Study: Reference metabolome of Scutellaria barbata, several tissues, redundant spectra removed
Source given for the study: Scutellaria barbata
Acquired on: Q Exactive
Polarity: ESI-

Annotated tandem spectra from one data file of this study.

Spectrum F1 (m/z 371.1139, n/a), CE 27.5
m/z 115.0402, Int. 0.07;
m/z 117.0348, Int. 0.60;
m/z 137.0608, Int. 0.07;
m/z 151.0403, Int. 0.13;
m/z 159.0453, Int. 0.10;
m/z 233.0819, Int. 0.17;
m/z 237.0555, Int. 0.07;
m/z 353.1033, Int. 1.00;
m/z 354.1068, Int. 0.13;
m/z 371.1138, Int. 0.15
The ion is C20H19O7-.
Peaks:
- 371.1138 precursor
- 353.1033 C20H17O6- (loss of H2O)
- 237.0555 C15H9O3-
- 233.0819 C13H13O4-
- 159.0453 C10H7O2-
- 151.0403 C8H7O3-
- 137.0608 C8H9O2-
- 117.0348 C8H5O-
- 115.0402 C5H7O3-

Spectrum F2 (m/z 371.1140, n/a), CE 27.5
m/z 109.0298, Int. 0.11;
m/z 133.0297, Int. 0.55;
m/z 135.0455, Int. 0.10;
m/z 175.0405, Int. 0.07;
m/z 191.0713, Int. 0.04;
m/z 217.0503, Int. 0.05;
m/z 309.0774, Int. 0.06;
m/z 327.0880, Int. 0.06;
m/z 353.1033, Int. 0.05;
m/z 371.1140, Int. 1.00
The ion is C20H19O7-.
Peaks:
- 371.1140 precursor
- 353.1033 C20H17O6- (loss of H2O)
- 327.0880 C18H15O6- (loss of C2H4O)
- 309.0774 C18H13O5- (loss of C2H6O2)
- 217.0503 C12H9O4-
- 191.0713 C11H11O3-
- 175.0405 C10H7O3-
- 135.0455 C8H7O2-
- 133.0297 C8H5O2-
- 109.0298 C6H5O2-

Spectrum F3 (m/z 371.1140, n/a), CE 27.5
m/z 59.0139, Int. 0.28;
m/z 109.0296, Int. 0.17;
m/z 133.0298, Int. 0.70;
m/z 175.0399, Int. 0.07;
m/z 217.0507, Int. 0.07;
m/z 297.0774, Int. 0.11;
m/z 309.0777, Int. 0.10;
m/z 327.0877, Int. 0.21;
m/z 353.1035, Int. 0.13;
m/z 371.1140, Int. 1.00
The ion is C20H19O7-.
Peaks:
- 371.1140 precursor
- 353.1035 C20H17O6- (loss of H2O)
- 327.0877 C18H15O6- (loss of C2H4O)
- 309.0777 C18H13O5- (loss of C2H6O2)
- 297.0774 C17H13O5- (loss of C3H6O2)
- 217.0507 C12H9O4-
- 175.0399 C10H7O3-
- 133.0298 C8H5O2-
- 109.0296 C6H5O2-
- 59.0139 C2H3O2-

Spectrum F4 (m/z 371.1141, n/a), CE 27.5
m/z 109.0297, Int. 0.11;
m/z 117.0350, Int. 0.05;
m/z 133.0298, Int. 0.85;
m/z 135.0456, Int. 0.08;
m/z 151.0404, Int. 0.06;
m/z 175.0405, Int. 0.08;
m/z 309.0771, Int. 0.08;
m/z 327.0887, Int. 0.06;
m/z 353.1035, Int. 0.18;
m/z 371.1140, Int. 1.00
The ion is C20H19O7-.
Peaks:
- 371.1140 precursor
- 353.1035 C20H17O6- (loss of H2O)
- 327.0887 C18H15O6- (loss of C2H4O)
- 309.0771 C18H13O5- (loss of C2H6O2)
- 175.0405 C10H7O3-
- 151.0404 C8H7O3-
- 135.0456 C8H7O2-
- 133.0298 C8H5O2-
- 117.0350 C8H5O-
- 109.0297 C6H5O2-

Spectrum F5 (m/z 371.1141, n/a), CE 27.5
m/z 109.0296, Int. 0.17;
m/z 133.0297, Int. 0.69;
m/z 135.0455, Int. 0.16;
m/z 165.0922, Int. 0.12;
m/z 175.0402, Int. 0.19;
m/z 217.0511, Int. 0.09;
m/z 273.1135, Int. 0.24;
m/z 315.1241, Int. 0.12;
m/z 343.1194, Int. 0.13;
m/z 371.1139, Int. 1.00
The ion is C20H19O7-.
Peaks:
- 371.1139 precursor
- 343.1194 C19H19O6- (loss of CO)
- 315.1241 C18H19O5- (loss of C2O2)
- 273.1135 C16H17O4- (loss of C4H2O3)
- 217.0511 C12H9O4-
- 175.0402 C10H7O3-
- 165.0922 C10H13O2-
- 135.0455 C8H7O2-
- 133.0297 C8H5O2-
- 109.0296 C6H5O2-

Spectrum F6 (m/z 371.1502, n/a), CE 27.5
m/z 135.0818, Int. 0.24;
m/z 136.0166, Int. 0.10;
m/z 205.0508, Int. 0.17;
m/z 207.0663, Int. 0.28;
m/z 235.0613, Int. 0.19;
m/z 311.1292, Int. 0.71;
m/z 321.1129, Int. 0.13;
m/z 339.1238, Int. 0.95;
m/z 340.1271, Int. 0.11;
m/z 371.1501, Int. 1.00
The ion is C21H23O6-.
Peaks:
- 371.1501 precursor
- 339.1238 C20H19O5- (loss of CH4O)
- 321.1129 C20H17O4- (loss of CH6O2)
- 311.1292 C19H19O4- (loss of C2H4O2)
- 235.0613 C12H11O5-
- 207.0663 C11H11O4-
- 205.0508 C11H9O4-
- 136.0166 C7H4O3-•
- 135.0818 C9H11O-

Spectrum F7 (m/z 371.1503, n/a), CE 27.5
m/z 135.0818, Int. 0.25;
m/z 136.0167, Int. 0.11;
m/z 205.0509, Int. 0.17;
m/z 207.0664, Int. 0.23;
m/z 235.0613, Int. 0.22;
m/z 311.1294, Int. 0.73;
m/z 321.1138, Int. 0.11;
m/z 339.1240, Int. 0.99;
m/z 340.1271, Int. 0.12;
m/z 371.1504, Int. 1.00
The ion is C21H23O6-.
Peaks:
- 371.1504 precursor
- 339.1240 C20H19O5- (loss of CH4O)
- 321.1138 C20H17O4- (loss of CH6O2)
- 311.1294 C19H19O4- (loss of C2H4O2)
- 235.0613 C12H11O5-
- 207.0664 C11H11O4-
- 205.0509 C11H9O4-
- 136.0167 C7H4O3-•
- 135.0818 C9H11O-

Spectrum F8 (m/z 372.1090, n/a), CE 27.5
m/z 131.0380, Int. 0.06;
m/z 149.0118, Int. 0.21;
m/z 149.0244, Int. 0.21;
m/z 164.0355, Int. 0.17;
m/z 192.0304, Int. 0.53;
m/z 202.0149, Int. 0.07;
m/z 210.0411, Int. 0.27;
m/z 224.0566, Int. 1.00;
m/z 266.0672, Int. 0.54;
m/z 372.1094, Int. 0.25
The ion is C19H18NO7-.
Peaks:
- 372.1094 precursor
- 266.0672 C12H12NO6-
- 224.0566 C10H10NO5-
- 210.0411 C9H8NO5-
- 192.0304 C9H6NO4-
- 164.0355 C8H6NO3-
- 149.0244 C8H5O3-

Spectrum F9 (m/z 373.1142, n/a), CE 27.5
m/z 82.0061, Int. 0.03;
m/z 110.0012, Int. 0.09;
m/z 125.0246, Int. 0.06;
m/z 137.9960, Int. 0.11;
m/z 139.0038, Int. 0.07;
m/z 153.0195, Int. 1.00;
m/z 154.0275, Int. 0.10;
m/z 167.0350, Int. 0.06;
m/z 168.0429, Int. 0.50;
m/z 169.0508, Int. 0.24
The ion is C16H21O10-. Likely class: Organooxygen compounds.
Peaks:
- 169.0508 C8H9O4-
- 168.0429 C8H8O4-•
- 167.0350 C8H7O4-
- 153.0195 C7H5O4-
- 125.0246 C6H5O3-

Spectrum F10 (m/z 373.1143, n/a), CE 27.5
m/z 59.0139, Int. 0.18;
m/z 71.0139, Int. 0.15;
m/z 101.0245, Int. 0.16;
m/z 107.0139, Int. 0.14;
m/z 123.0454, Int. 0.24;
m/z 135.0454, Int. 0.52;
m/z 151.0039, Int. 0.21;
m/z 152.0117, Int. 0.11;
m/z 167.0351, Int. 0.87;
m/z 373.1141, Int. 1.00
The ion is C16H21O10-.
Peaks:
- 373.1141 precursor
- 167.0351 C8H7O4-
- 152.0117 C7H4O4-•
- 135.0454 C8H7O2-
- 123.0454 C7H7O2-
- 101.0245 C4H5O3-
- 71.0139 C3H3O2-
- 59.0139 C2H3O2-

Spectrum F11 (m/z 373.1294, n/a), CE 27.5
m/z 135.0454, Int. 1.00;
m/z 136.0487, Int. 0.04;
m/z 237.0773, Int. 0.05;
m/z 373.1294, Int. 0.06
The ion is C20H21O7-.
Peaks:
- 373.1294 precursor
- 237.0773 C12H13O5-
- 135.0454 C8H7O2-

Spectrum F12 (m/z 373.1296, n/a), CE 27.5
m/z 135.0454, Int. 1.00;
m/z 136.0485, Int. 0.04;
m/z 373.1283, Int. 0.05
The ion is C20H21O7-.
Peaks:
- 373.1283 precursor
- 135.0454 C8H7O2-
